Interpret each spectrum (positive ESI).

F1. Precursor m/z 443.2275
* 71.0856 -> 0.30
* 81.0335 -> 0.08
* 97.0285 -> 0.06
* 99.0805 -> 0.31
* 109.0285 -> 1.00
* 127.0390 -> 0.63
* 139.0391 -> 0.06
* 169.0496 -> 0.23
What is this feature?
Composition C22H35O9+; not identified further. Confidence 0.97. RT = 8.9 min.
Peak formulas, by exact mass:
169.0496 = C8H9O4+
139.0391 = C7H7O3+
127.0390 = C6H7O3+
109.0285 = C6H5O2+
99.0805 = C6H11O+
97.0285 = C5H5O2+
81.0335 = C5H5O+
71.0856 = C5H11+

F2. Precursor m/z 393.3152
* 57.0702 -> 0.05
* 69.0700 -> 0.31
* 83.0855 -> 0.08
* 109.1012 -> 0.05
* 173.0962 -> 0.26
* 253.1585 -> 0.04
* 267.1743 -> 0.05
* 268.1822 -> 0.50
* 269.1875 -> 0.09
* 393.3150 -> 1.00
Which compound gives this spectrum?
Composition C28H41O+; not identified further. Confidence 0.95. RT = 8.9 min.
Peak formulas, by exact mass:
393.3150 = C28H41O+ precursor
268.1822 = C19H24O+•
267.1743 = C19H23O+
253.1585 = C18H21O+
173.0962 = C12H13O+
109.1012 = C8H13+
83.0855 = C6H11+
69.0700 = C5H9+
57.0702 = C4H9+

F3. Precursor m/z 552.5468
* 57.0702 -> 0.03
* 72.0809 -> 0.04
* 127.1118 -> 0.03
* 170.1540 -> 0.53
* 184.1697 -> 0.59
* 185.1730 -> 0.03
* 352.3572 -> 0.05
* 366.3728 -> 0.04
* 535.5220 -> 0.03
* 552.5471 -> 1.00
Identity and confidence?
Tentative composition C34H70N3O2+. Confidence 0.59. RT = 8.9 min.
Peak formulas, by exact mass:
552.5471 = C34H70N3O2+ precursor
366.3728 = C24H48NO+
352.3572 = C23H46NO+
184.1697 = C11H22NO+
170.1540 = C10H20NO+
127.1118 = C8H15O+
72.0809 = C4H10N+
57.0702 = C4H9+

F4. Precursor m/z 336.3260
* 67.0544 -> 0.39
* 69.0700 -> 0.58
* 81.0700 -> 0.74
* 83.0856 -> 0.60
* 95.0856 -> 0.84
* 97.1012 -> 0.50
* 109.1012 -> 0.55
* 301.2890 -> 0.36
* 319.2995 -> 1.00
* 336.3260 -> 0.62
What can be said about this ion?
Likely formula C22H41NO ([M+H]+, ion C22H42NO+). Confidence 0.93. RT = 8.8 min.
Peak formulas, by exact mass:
336.3260 = C22H42NO+ precursor
319.2995 = C22H39O+ (loss of NH3)
301.2890 = C22H37+ (loss of H2O + NH3)
109.1012 = C8H13+
97.1012 = C7H13+
95.0856 = C7H11+
83.0856 = C6H11+
81.0700 = C6H9+
69.0700 = C5H9+
67.0544 = C5H7+

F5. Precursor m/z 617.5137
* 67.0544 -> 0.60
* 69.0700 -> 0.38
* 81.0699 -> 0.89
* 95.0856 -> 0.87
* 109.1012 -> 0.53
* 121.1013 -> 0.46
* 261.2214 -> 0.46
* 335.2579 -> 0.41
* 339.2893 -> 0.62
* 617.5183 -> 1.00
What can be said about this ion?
Unknown. RT = 8.8 min

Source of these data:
Source: Alternaria
Acquired on: Q Exactive
Study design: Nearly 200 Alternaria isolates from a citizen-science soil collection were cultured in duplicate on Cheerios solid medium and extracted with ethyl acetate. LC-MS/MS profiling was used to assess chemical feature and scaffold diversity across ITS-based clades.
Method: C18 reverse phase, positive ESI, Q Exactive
Time: 3 weeks
Material: fungal culture extract
Extract: ethyl acetate
Data set: Chemical and Genetic Fungal Diversity
